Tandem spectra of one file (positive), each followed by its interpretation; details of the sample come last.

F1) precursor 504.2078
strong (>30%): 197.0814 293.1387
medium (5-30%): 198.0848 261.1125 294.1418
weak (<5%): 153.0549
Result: Ion C22H34NO12+, likely [M+NH4]+ of C22H30O12; structure open. Elutes at 3.1 min.
Peaks: 153.0549 C8H9O3+ | 197.0814 C10H13O4+ | 261.1125 C15H17O4+ | 293.1387 C16H21O5+

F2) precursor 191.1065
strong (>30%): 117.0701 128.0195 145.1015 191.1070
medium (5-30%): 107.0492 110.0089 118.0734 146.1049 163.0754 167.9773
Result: Ion formula C12H15O2+; adduct and structure open. May be an in-source fragment. Elutes at 3.1 min.
Peaks: 107.0492 C7H7O+ (C5H8O lost) | 117.0701 C9H9+ (C3H6O2 lost) | 145.1015 C11H13+ (CH2O2 lost) | 163.0754 C10H11O2+ (C2H4 lost) | 191.1070 C12H15O2+ (precursor)

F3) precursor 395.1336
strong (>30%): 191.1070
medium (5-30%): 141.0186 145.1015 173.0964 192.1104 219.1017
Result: Ion formula C19H23O9+; adduct and structure open. Elutes at 3.1 min.
Peaks: 141.0186 C6H5O4+ | 145.1015 C11H13+ | 173.0964 C12H13O+ | 191.1070 C12H15O2+ | 219.1017 C13H15O3+
Structure candidates for C19H24O10 [M+H-H2O]+, most likely first: 30% CC(Cc1ccc(C(C)C(=O)OC2OC(C(=O)O)C(O)C(O)C2O)cc1)C(=O)O | 70% not listed

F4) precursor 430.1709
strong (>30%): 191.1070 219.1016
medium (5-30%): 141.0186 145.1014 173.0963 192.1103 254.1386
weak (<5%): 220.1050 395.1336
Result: Ion C19H28NO10+, likely [M+NH4]+ of C19H24O10; structure open. Elutes at 3.1 min.
Peaks: 141.0186 C6H5O4+ | 145.1014 C11H13+ | 173.0963 C12H13O+ | 191.1070 C12H15O2+ | 219.1016 C13H15O3+ | 254.1386 C13H20NO4+ | 395.1336 C19H23O9+ (H2O + NH3 lost)
Structure candidates for C19H24O10 [M+NH4]+, most likely first: 14% CC(Cc1ccc(C(C)C(=O)OC2OC(C(=O)O)C(O)C(O)C2O)cc1)C(=O)O | 4% CC(Cc1ccc(C(C)C(=O)O)cc1)C(=O)OC1OC(C(=O)O)C(O)C(O)C1O (in silico) | 82% not listed

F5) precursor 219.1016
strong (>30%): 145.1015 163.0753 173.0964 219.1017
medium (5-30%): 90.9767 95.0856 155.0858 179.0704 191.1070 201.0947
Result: Ion formula C13H15O3+; adduct and structure open. Elutes at 3.1 min.
Peaks: 95.0856 C7H11+ | 145.1015 C11H13+ (C2H2O3 lost) | 155.0858 C12H11+ (CH2O2 + H2O lost) | 163.0753 C10H11O2+ (C3H4O lost) | 173.0964 C12H13O+ (CH2O2 lost) | 179.0704 C10H11O3+ (C3H4 lost) | 191.1070 C12H15O2+ (CO lost) | 219.1017 C13H15O3+ (precursor)

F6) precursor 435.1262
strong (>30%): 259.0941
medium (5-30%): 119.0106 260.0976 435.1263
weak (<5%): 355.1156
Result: Ion formula C19H24NaO10+; adduct and structure open. Elutes at 3.1 min.
Peaks: 119.0106 C5H4NaO2+ | 259.0941 C13H16NaO4+ | 355.1156 C18H20NaO6+ (CH4O4 lost) | 435.1263 C19H24NaO10+ (precursor)

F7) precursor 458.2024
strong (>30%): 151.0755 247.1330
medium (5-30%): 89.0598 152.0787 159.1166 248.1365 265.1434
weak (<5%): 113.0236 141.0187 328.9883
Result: Ion C21H32NO10+, likely [M+NH4]+ of C21H28O10; structure open. Likely class: Organooxygen compounds. Elutes at 3.2 min.
Peaks: 89.0598 C4H9O2+ | 113.0236 C5H5O3+ | 141.0187 C6H5O4+ | 151.0755 C9H11O2+ | 159.1166 C12H15+ | 247.1330 C15H19O3+ | 265.1434 C15H21O4+
Structure candidates for C21H28O10 [M+NH4]+, most likely first: 45% gamma-CEHC glucuronide, Cc1c(OC2OC(C(=O)O)C(O)C(O)C2O)cc2c(c1C)OC(C)(CCC(=O)O)CC2 | 55% not listed

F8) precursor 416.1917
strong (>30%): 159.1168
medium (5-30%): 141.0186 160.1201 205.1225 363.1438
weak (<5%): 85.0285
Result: Ion C19H30NO9+, likely [M+NH4]+ of C19H26O9; structure open. Elutes at 3.2 min.
Peaks: 85.0285 C4H5O2+ | 141.0186 C6H5O4+ | 159.1168 C12H15+ | 205.1225 C13H17O2+ | 363.1438 C19H23O7+ (2 H2O + NH3 lost)

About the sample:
Organism: Homo sapiens
MS platform: Q Exactive
Study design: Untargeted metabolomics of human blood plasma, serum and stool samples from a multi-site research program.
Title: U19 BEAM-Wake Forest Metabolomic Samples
Keywords: Serum, Plasma, Fecal
Accession: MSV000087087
